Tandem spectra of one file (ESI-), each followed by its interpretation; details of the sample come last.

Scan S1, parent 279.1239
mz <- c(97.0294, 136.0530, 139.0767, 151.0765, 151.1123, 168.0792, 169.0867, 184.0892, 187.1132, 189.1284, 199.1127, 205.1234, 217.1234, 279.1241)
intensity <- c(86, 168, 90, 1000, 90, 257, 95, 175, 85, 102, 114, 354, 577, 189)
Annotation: Ion C15H19O5-, likely [M-H]- of C15H20O5; structure open. Class: Prenol lipids. Collision energy 27.5.
Annotated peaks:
  97.0294 C5H5O2-
  136.0530 C8H8O2-•
  139.0767 C8H11O2-
  151.0765 C9H11O2-
  151.1123 C10H15O-
  168.0792 C9H12O3-•
  169.0867 C9H13O3-
  184.0892 C13H12O-•
  187.1132 C13H15O- (loss of C2H4O4)
  189.1284 C13H17O- (loss of C2H2O4)
  199.1127 C14H15O- (loss of CH4O4)
  205.1234 C13H17O2- (loss of C2H2O3)
  217.1234 C14H17O2- (loss of CH2O3)
  279.1241 C15H19O5- (precursor)
Structure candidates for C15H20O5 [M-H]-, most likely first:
  Phaseic acid, CC(C=CC1(O)C2(C)COC1(C)CC(=O)C2)=CC(=O)O 0.22
  CC(C=CC1(O)C(C)(C)CC(=O)CC12CO2)=CC(=O)O 0.04
  CC(C=CC12OCC1(O)CC(=O)CC2(C)C)=CC(=O)O 0.04
  none of these 0.70

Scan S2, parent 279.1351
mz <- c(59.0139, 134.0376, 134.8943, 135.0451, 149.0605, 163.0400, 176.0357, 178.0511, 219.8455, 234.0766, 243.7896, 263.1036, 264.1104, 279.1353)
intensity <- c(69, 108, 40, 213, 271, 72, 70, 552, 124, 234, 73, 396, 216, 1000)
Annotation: Ion C14H19N2O4-, likely [M-H]- of C14H20N2O4; structure open. Collision energy 27.5.
Annotated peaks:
  59.0139 C2H3O2-
  134.0376 C8H6O2-•
  135.0451 C8H7O2-
  149.0605 C9H9O2-
  163.0400 C9H7O3-
  176.0357 C9H6NO3-
  178.0511 C9H8NO3-
  234.0766 C12H12NO4- (loss of C2H7N)
  263.1036 C13H15N2O4- (loss of CH4)
  279.1353 C14H19N2O4- (precursor)
Structure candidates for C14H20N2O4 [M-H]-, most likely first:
  COc1cc(C=CC(O)=NCCC(O)CN)ccc1O 0.40
  COc1cc(C=CC(=O)NCC(O)CCN)ccc1O 0.16
  none of these 0.44

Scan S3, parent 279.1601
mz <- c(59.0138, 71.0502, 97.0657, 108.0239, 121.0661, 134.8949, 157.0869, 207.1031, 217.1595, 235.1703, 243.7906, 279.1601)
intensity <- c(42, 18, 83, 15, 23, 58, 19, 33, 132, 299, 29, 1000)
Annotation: Ion formula C16H23O4-; adduct and structure open. Collision energy 27.5.
Annotated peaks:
  59.0138 C2H3O2-
  71.0502 C4H7O-
  97.0657 C6H9O-
  121.0661 C8H9O-
  157.0869 C8H13O3-
  207.1031 C12H15O3- (loss of C4H8O)
  217.1595 C15H21O- (loss of CH2O3)
  235.1703 C15H23O2- (loss of CO2)
  279.1601 C16H23O4- (precursor)

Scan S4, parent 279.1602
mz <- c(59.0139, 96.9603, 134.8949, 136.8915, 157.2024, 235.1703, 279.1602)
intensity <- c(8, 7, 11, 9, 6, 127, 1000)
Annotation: Ion formula C16H23O4-; adduct and structure open. Collision energy 27.5.
Annotated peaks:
  59.0139 C2H3O2-
  235.1703 C15H23O2- (loss of CO2)
  279.1602 C16H23O4- (precursor)

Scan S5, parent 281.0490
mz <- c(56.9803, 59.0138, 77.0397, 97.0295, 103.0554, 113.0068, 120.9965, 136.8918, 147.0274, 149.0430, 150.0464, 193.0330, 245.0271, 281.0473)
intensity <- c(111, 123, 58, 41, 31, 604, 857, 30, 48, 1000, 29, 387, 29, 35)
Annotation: Formula C13H14O5S ([M-H]-), rings plus double bonds: 7. No structure assigned. Collision energy 27.5.
Annotated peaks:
  56.9803 C2HS-
  59.0138 C2H3O2-
  77.0397 C6H5-
  97.0295 C5H5O2-
  113.0068 C5H5OS-
  120.9965 C3H5O3S-
  147.0274 C9H7S-
  149.0430 C9H9S-
  193.0330 C10H9O2S- (loss of C3H4O3)
  281.0473 C13H13O5S- (precursor)

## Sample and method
Source given for the study: Sagittaria trifolia
MS platform: Q Exactive
Data set: Reference metabolome of Sagittaria trifolia, several tissues, redundant spectra removed
